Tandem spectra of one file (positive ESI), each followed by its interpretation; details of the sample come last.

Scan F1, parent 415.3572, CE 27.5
Strong (>25%)	67.055 [C5H7+] / 69.071 [C5H9+] / 79.055 [C6H7+] / 81.071 [C6H9+] / 91.055 [C7H7+] / 93.071 [C7H9+] / 95.086 [C7H11+] / 99.081 [C6H11O+] / 105.070 [C8H9+] / 107.086 [C8H11+] / 109.102 [C8H13+] / 119.086 [C9H11+] / 121.101 [C9H13+] / 123.117 [C9H15+] / 133.101 [C10H13+] / 135.117 [C10H15+] / 145.101 [C11H13+] / 147.117 [C11H15+] / 159.117 [C12H15+] / 161.133 [C12H17+] / 203.180 [C15H23+] / 397.347 [C28H45O+]
Assignment: Composition C28H47O2+; not identified further.

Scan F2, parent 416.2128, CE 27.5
Strong (>25%)	71.050 [C4H7O+] / 85.029 [C4H5O2+] / 129.055 [C6H9O3+]
Weak (<25%)	55.019 [C3H3O+] / 57.034 [C3H5O+] / 69.034 [C4H5O+] / 73.065 [C4H9O+] / 75.045 [C3H7O2+] / 81.034 [C5H5O+] / 83.050 [C5H7O+] / 91.076 / 97.029 [C5H5O2+] / 98.976 / 110.060 / 111.044 [C6H7O2+] / 127.039 [C6H7O3+] / 145.050 [C6H9O4+] / 147.065 [C6H11O4+] / 178.086 [C10H12NO2+] / 206.082 [C11H12NO3+] / 224.091 / 254.104
Assignment: Ion C16H34NO11+, likely [M+NH4]+ of C16H30O11; structure open.
Possible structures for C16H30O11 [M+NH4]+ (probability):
- CC(O)C(C)OC1OC(COC2OC(C)C(O)C(O)C2O)C(O)C(O)C1O (in silico) (13%)
- not listed (87%)

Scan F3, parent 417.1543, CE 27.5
Strong (>25%)	167.070 [C9H11O3+] / 417.155 [C22H25O8+ precursor]
Weak (<25%)	78.047 / 79.055 / 106.042 / 107.049 / 115.054 [C9H7+] / 117.070 [C9H9+] / 123.044 [C7H7O2+] / 124.052 / 145.065 [C10H9O+] / 155.060 / 173.060 [C11H9O2+] / 181.050 [C9H9O4+] / 205.086 / 233.080 [C13H13O4+] / 235.097 / 387.144 [C21H23O7+]
Assignment: Composition C22H25O8+; not identified further. Class: Furanoid lignans.
Possible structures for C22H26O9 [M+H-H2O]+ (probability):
- Ciwujiatone, COc1cc(C(=O)C2COC(c3cc(OC)c(O)c(OC)c3)C2CO)cc(OC)c1O (34%)
- not listed (66%)

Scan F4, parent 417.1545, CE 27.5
Strong (>25%)	167.070 [C9H11O3+] / 181.050 [C9H9O4+] / 417.155 [C22H25O8+ precursor]
Weak (<25%)	65.039 / 79.055 / 103.055 [C8H7+] / 107.050 [C7H7O+] / 115.055 [C9H7+] / 117.070 [C9H9+] / 123.044 [C7H7O2+] / 131.049 [C9H7O+] / 145.065 [C10H9O+] / 148.052 / 155.060 / 163.076 [C10H11O2+] / 173.060 [C11H9O2+] / 191.070 [C11H11O3+] / 205.086 / 209.081 [C11H13O4+] / 233.081 [C13H13O4+] / 235.096 / 387.144 [C21H23O7+]
Assignment: Composition C22H25O8+; not identified further. Class: Furanoid lignans.

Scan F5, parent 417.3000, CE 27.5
Strong (>25%)	93.071 [C7H9+] / 95.086 [C7H11+] / 105.070 [C8H9+] / 107.086 [C8H11+] / 119.086 [C9H11+] / 121.102 [C9H13+] / 133.101 [C10H13+] / 135.117 [C10H15+] / 147.117 [C11H15+] / 399.289 [C26H39O3+] / 417.301 [C26H41O4+ precursor]
Weak (<25%)	69.071 [C5H9+] / 81.070 [C6H9+] / 91.055 [C7H7+] / 109.101 [C8H13+] / 123.117 [C9H15+] / 145.101 [C11H13+] / 159.117 [C12H15+] / 177.091 / 179.107 / 189.164 [C14H21+] / 381.278
Assignment: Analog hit: Deoxycholic acid | CC(CCC(=O)O)C1CCC2C3CCC4CC(O)CCC4(C)C3CC(O)C12C | [M+H-H2O]+ | delta +42.0106 | +C2H2O. That gives C26H41O4+. Treat the relationship as a lead only.

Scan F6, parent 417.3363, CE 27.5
Strong (>25%)	67.055 [C5H7+] / 79.055 [C6H7+] / 81.071 [C6H9+] / 93.070 [C7H9+] / 95.086 [C7H11+] / 98.985 / 105.070 [C8H9+] / 107.086 [C8H11+] / 109.101 [C8H13+] / 119.086 [C9H11+] / 121.101 [C9H13+] / 133.101 [C10H13+] / 135.117 [C10H15+] / 147.117 [C11H15+] / 149.133 [C11H17+] / 155.010 / 159.117 [C12H15+] / 161.132 [C12H17+] / 191.180 [C14H23+] / 195.138 [C12H19O2+] / 381.316 [C27H41O+] / 399.327 [C27H43O2+]
Assignment: Composition C27H45O3+; not identified further.

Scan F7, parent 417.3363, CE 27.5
Strong (>25%)	67.055 [C5H7+] / 81.071 [C6H9+] / 93.070 [C7H9+] / 95.086 [C7H11+] / 105.070 [C8H9+] / 107.086 [C8H11+] / 109.102 [C8H13+] / 119.086 [C9H11+] / 121.101 [C9H13+] / 133.101 [C10H13+] / 135.117 [C10H15+] / 155.010 / 417.338 [C27H45O3+ precursor]
Weak (<25%)	79.055 [C6H7+] / 85.066 [C5H9O+] / 98.985 / 123.117 [C9H15+] / 145.101 [C11H13+] / 147.117 [C11H15+] / 159.117 [C12H15+] / 191.179 [C14H23+] / 207.175 [C14H23O+]
Assignment: Composition C27H45O3+; not identified further.
Possible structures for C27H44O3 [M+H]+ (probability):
- Calcitriol, C=C1C(=CC=C2CCCC3(C)C2CCC3C(C)CCCC(C)(C)O)CC(O)CC1O (6%)
- CC(C)CCCC(C)C1CCC2C3COC(=O)C4CC(=O)CCC4(C)C3CCC12C (5%)
- C=C1CCC(O)C(O)C1=CC=C1CCCC2(C)C1CCC2C(C)CCCC(C)(C)O (4%)
- not listed (85%)

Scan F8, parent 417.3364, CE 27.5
Strong (>25%)	81.071 [C6H9+] / 93.071 [C7H9+] / 95.086 [C7H11+] / 105.070 [C8H9+] / 107.086 [C8H11+] / 109.102 [C8H13+] / 119.086 [C9H11+] / 121.102 [C9H13+] / 133.101 [C10H13+] / 135.117 [C10H15+] / 147.117 [C11H15+] / 189.164 [C14H21+] / 207.174 [C14H23O+] / 417.337 [C27H45O3+ precursor]
Weak (<25%)	67.055 [C5H7+] / 123.117 [C9H15+] / 145.101 [C11H13+] / 159.117 [C12H15+] / 161.133 [C12H17+] / 203.180 [C15H23+] / 381.315 / 399.327 [C27H43O2+]
Assignment: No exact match. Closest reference: Panaxatriol, CC1(C)CCCC(C)(C2CCC3(C)C2C(O)CC2C4(C)CCC(O)C(C)(C)C4C(O)CC23C)O1 ([M+H-H2O]+ 459.3833), shifted by -42.0470 (-C3H6). That gives C27H45O3+. The scaffold is a hypothesis.

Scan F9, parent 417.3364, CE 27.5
Strong (>25%)	81.071 [C6H9+] / 93.070 [C7H9+] / 95.086 [C7H11+] / 105.070 [C8H9+] / 107.086 [C8H11+] / 119.086 [C9H11+] / 121.101 [C9H13+] / 133.101 [C10H13+] / 135.117 [C10H15+] / 147.117 [C11H15+] / 149.133 [C11H17+] / 177.128 [C12H17O+] / 189.164 [C14H21+] / 207.174 / 399.325 / 417.337 [C27H45O3+ precursor]
Weak (<25%)	79.055 [C6H7+] / 91.055 [C7H7+] / 109.102 [C8H13+] / 123.117 [C9H15+] / 159.117 [C12H15+] / 381.316 [C27H41O+]
Assignment: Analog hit: ChenoDeoxyCholic acid | CC(CCC(=O)O)C1CCC2C3C(O)CC4CC(O)CCC4(C)C3CCC12C | [M+H-H2O]+ | delta +42.0470 | +C3H6. That gives C27H45O3+. The formula is firmer than the structure.

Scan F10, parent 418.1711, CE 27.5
Strong (>25%)	110.060 [C6H8NO+]
Weak (<25%)	57.034 / 71.050 [C4H7O+] / 85.029 [C4H5O2+] / 129.055 / 272.113 [C12H18NO6+]
Assignment: Composition C18H28NO10+; not identified further.

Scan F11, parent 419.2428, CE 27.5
Strong (>25%)	373.237 [C23H33O4+] / 401.232 [C24H33O5+]
Weak (<25%)	55.055 [C4H7+] / 67.055 [C5H7+] / 69.071 [C5H9+] / 79.055 [C6H7+] / 81.071 [C6H9+] / 91.055 [C7H7+] / 93.070 [C7H9+] / 95.086 [C7H11+] / 105.070 [C8H9+] / 107.086 [C8H11+] / 109.102 [C8H13+] / 119.086 [C9H11+] / 121.101 [C9H13+] / 145.102 [C11H13+] / 153.018 [C7H5O4+] / 157.101 [C12H13+] / 179.034 [C9H7O4+] / 192.042 / 205.050 [C11H9O4+] / 419.242 [C24H35O6+ precursor]
Assignment: Ion C24H35O6+, likely [M+H]+ of C24H34O6; structure open. Class: Benzopyrans.
Possible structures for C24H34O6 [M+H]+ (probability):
- O=C(O)CCCCCCCCCCCCCCc1cc(=O)c2c(O)cc(O)cc2o1 (in silico) (22%)
- not listed (78%)

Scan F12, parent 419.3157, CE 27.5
Strong (>25%)	93.070 [C7H9+] / 95.086 [C7H11+] / 105.070 [C8H9+] / 107.086 [C8H11+] / 119.086 [C9H11+] / 121.102 [C9H13+] / 133.101 [C10H13+] / 135.117 [C10H15+] / 145.101 [C11H13+] / 147.117 [C11H15+] / 159.117 [C12H15+] / 189.164 [C14H21+] / 201.164 [C15H21+] / 383.295 [C26H39O2+]
Weak (<25%)	67.055 [C5H7+] / 81.071 [C6H9+] / 109.102 [C8H13+] / 161.133 [C12H17+] / 187.148 [C14H19+] / 193.122 [C12H17O2+] / 207.175 [C14H23O+] / 215.180 [C16H23+]
Assignment: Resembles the [M+H-H2O]+ spectrum of Deoxycholic acid (CC(CCC(=O)O)C1CCC2C3CCC4CC(O)CCC4(C)C3CC(O)C12C, m/z 375.2894); the precursor differs by +C2H4O. Ion formula C26H43O4+. The link is tentative.

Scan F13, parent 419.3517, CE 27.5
Strong (>25%)	69.071 [C5H9+] / 137.060 [C8H9O2+] / 401.341 [C27H45O2+]
Weak (<25%)	55.055 [C4H7+] / 57.071 [C4H9+] / 67.055 [C5H7+] / 71.086 [C5H11+] / 79.055 [C6H7+] / 81.071 [C6H9+] / 83.086 [C6H11+] / 91.055 [C7H7+] / 95.086 [C7H11+] / 97.102 [C7H13+] / 107.086 [C8H11+] / 109.065 [C7H9O+] / 125.060 [C7H9O2+] / 135.044 [C8H7O2+] / 151.075 [C9H11O2+] / 153.055 [C8H9O3+] / 193.122 [C12H17O2+] / 205.122 [C13H17O2+] / 419.351 [C27H47O3+ precursor]
Assignment: Composition C27H47O3+; not identified further. Class: Prenol lipids.

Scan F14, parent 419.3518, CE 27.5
Strong (>25%)	153.055 [C8H9O3+] / 419.352 [C27H47O3+ precursor]
Weak (<25%)	99.044 [C5H7O2+] / 111.044 / 125.060 [C7H9O2+] / 141.055 [C7H9O3+]
Assignment: Ion C27H47O3+, likely [M+H]+ of C27H46O3; structure open.
Possible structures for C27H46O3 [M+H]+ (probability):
- CCCCCCCCCCCCCCCCCCCCC1=CC(=O)C=C(OC)C1=O (in silico) (8%)
- COc1c(O)cc(O)cc1CCC(C)CCCC(C)CCCC(C)CCC=C(C)C (4%)
- not listed (88%)

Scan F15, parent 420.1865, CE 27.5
Strong (>25%)	107.050 [C7H7O+] / 131.049 [C9H7O+] / 137.060 [C8H9O2+] / 145.065 [C10H9O+] / 163.076 [C10H11O2+] / 177.091 [C11H13O2+] / 205.086 [C12H13O3+] / 223.097 [C12H15O4+]
Weak (<25%)	69.034 [C4H5O+] / 73.029 [C3H5O2+] / 81.034 [C5H5O+] / 85.029 [C4H5O2+] / 97.029 [C5H5O2+] / 98.976 / 103.055 [C8H7+] / 117.070 [C9H9+] / 121.065 [C8H9O+] / 127.039 [C6H7O3+] / 145.049 [C6H9O4+] / 163.039 [C9H7O3+] / 236.063 / 241.107 [C12H17O5+]
Assignment: Ion C18H30NO10+, likely [M+NH4]+ of C18H26O10; structure open.

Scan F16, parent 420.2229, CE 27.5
Strong (>25%)	81.071 [C6H9+]
Weak (<25%)	57.071 / 67.055 [C5H7+] / 69.071 [C5H9+] / 79.055 [C6H7+] / 85.029 [C4H5O2+] / 87.008 [C3H3O3+] / 93.070 [C7H9+] / 95.086 [C7H11+] / 97.029 [C5H5O2+] / 99.044 / 105.019 / 107.086 / 109.029 / 109.101 / 119.086 / 127.039 [C6H7O3+] / 133.101 / 137.133 [C10H17+] / 145.050 [C6H9O4+] / 231.052
Assignment: Ion C19H34NO9+, likely [M+NH4]+ of C19H30O9; structure open.
Possible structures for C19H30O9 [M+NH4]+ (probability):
- C=CC(C)(CCC=C(C)C)OC1OC(COC(=O)CC(=O)O)C(O)C(O)C1O (44%)
- CC(C)=CCCC(C)=CCOC1OC(COC(=O)CC(=O)O)C(O)C(O)C1O (33%)
- not listed (23%)

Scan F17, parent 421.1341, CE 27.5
Strong (>25%)	127.039 [C6H7O3+]
Weak (<25%)	69.034 [C4H5O+] / 85.029 [C4H5O2+] / 98.976 / 115.039 / 163.039
Assignment: Level 2: C17H24O12 | [M+H]+ | Cc1occc(=O)c1OC1OC(COC2OCC(O)(CO)C2O)C(O)C(O)C1O No standard was run, so an isomer is possible. (Organooxygen compounds).

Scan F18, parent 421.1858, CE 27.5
Strong (>25%)	133.101 [C10H13+] / 137.096 [C9H13O+] / 191.143 [C13H19O+]
Weak (<25%)	69.034 [C4H5O+] / 79.055 [C6H7+] / 81.071 [C6H9+] / 91.055 [C7H7+] / 93.070 [C7H9+] / 95.086 [C7H11+] / 105.070 [C8H9+] / 107.049 [C7H7O+] / 107.086 [C8H11+] / 109.029 [C6H5O2+] / 109.102 [C8H13+] / 119.086 [C9H11+] / 121.101 [C9H13+] / 122.073 / 127.039 [C6H7O3+] / 131.086 [C10H11+] / 135.080 [C9H11O+] / 149.133 [C11H17+] / 173.133 [C13H17+]
Assignment: Composition C22H29O8+; not identified further.

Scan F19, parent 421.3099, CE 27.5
Strong (>25%)	95.086 [C7H11+] / 105.070 [C8H9+] / 107.086 [C8H11+] / 119.086 [C9H11+] / 175.148 [C13H19+] / 199.148 [C15H19+] / 421.309 [C29H41O2+ precursor]
Weak (<25%)	79.055 [C6H7+] / 81.071 [C6H9+] / 91.055 [C7H7+] / 93.071 [C7H9+] / 121.101 [C9H13+] / 131.086 [C10H11+] / 133.101 [C10H13+] / 145.101 [C11H13+] / 147.117 [C11H15+] / 157.101 [C12H13+] / 159.117 [C12H15+] / 163.148 [C12H19+] / 173.133 [C13H17+] / 201.164 [C15H21+] / 375.304
Assignment: Composition C29H41O2+; not identified further.

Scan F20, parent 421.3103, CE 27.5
Strong (>25%)	81.071 [C6H9+] / 95.086 [C7H11+] / 105.070 [C8H9+] / 107.086 [C8H11+] / 119.086 [C9H11+] / 133.101 [C10H13+] / 145.101 [C11H13+] / 175.148 [C13H19+] / 199.148 [C15H19+] / 201.164 [C15H21+] / 375.305 [C28H39+] / 421.310 [C29H41O2+ precursor]
Weak (<25%)	67.055 [C5H7+] / 91.055 [C7H7+] / 93.070 [C7H9+] / 109.102 [C8H13+] / 121.101 [C9H13+] / 131.086 [C10H11+] / 157.101 [C12H13+] / 159.117 [C12H15+] / 173.132 [C13H17+] / 187.148 [C14H19+]
Assignment: Composition C29H41O2+; not identified further.

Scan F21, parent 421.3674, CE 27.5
Strong (>25%)	83.050 [C5H7O+] / 93.070 [C7H9+] / 95.086 [C7H11+] / 403.357 [C27H47O2+] / 421.367 [C27H49O3+ precursor]
Weak (<25%)	55.055 [C4H7+] / 57.071 [C4H9+] / 67.055 [C5H7+] / 69.071 [C5H9+] / 69.945 / 71.086 [C5H11+] / 81.071 [C6H9+] / 83.086 [C6H11+] / 107.086 [C8H11+] / 109.065 [C7H9O+] / 111.081 [C7H11O+] / 137.060 [C8H9O2+] / 139.075 [C8H11O2+] / 153.091 [C9H13O2+] / 155.070 [C8H11O3+] / 179.107 [C11H15O2+] / 207.138 [C13H19O2+]
Assignment: Composition C27H49O3+; not identified further.

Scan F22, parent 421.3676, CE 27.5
Strong (>25%)	93.070 [C7H9+] / 95.086 [C7H11+] / 139.075 [C8H11O2+] / 403.357 [C27H47O2+] / 421.368 [C27H49O3+ precursor]
Weak (<25%)	55.055 [C4H7+] / 57.071 [C4H9+] / 67.055 [C5H7+] / 69.071 [C5H9+] / 71.086 [C5H11+] / 83.086 [C6H11+] / 91.055 [C7H7+] / 97.102 [C7H13+] / 107.086 [C8H11+] / 109.101 [C8H13+] / 111.081 [C7H11O+] / 127.076 / 153.091 [C9H13O2+] / 167.107 [C10H15O2+] / 181.122 [C11H17O2+] / 195.138 [C12H19O2+] / 207.138 [C13H19O2+]
Assignment: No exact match. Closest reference: tCFA15, CC1=C(CCCCCCCCCCCCCCCO)C(C)(C)CCC1=O ([M+H]+ 365.3414), shifted by +56.0262 (+C3H4O). That gives C27H48O3 ([M+H]+). The scaffold is a hypothesis.

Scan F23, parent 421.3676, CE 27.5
Strong (>25%)	69.071 [C5H9+] / 93.071 [C7H9+] / 139.076 [C8H11O2+] / 403.358 [C27H47O2+] / 421.368 [C27H49O3+ precursor]
Weak (<25%)	55.055 [C4H7+] / 57.071 [C4H9+] / 67.055 [C5H7+] / 81.071 [C6H9+] / 83.014 [C4H3O2+] / 83.086 [C6H11+] / 95.086 [C7H11+] / 97.102 [C7H13+] / 107.086 [C8H11+] / 109.102 [C8H13+] / 111.081 [C7H11O+] / 121.102 [C9H13+] / 153.091 [C9H13O2+] / 167.107 [C10H15O2+] / 181.122 [C11H17O2+] / 195.138 [C12H19O2+] / 209.153 [C13H21O2+]
Assignment: Composition C27H49O3+; not identified further.

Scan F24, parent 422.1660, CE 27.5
Strong (>25%)	69.034 [C4H5O+] / 85.029 [C4H5O2+] / 87.045 [C4H7O2+] / 97.029 [C5H5O2+] / 115.039 [C5H7O3+] / 133.050 [C5H9O4+]
Weak (<25%)	57.034 [C3H5O+] / 59.050 [C3H7O+] / 60.045 / 73.029 [C3H5O2+] / 81.034 [C5H5O+] / 98.976 / 127.039 [C6H7O3+] / 145.050 [C6H9O4+] / 147.044 [C9H7O2+] / 150.077 [C5H12NO4+] / 162.031 / 163.060 / 169.049 / 172.043 / 177.054 / 241.069
Assignment: Ion C17H28NO11+, likely [M+NH4]+ of C17H24O11; structure open. Class: Organooxygen compounds.
Possible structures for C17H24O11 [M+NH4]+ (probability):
- OCC1(O)COC(OCC2OC(Oc3ccc(O)cc3)C(O)C(O)C2O)C1O (48%)
- OCC1OC(Oc2ccc(O)cc2)C(OC2OCC(O)(CO)C2O)C(O)C1O (9%)
- OCC1(O)COC(OCC2OC(Oc3ccccc3O)C(O)C(O)C2O)C1O (8%)
- not listed (35%)

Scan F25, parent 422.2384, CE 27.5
Strong (>25%)	95.050 [C6H7O+] / 153.091 [C9H13O2+] / 225.148 [C13H21O3+]
Weak (<25%)	55.055 [C4H7+] / 69.034 [C4H5O+] / 70.921 / 71.050 [C4H7O+] / 72.081 / 81.071 [C6H9+] / 83.050 [C5H7O+] / 85.029 [C4H5O2+] / 86.097 / 97.029 [C5H5O2+] / 98.976 / 99.045 [C5H7O2+] / 107.086 [C8H11+] / 109.102 [C8H13+] / 121.101 [C9H13+] / 149.096 [C10H13O+] / 151.076 [C9H11O2+] / 207.139 [C13H19O2+] / 234.990
Assignment: Ion C19H36NO9+, likely [M+NH4]+ of C19H32O9; structure open.

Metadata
Source given for the study: Ilex latifolia
MS platform: Q Exactive
Study: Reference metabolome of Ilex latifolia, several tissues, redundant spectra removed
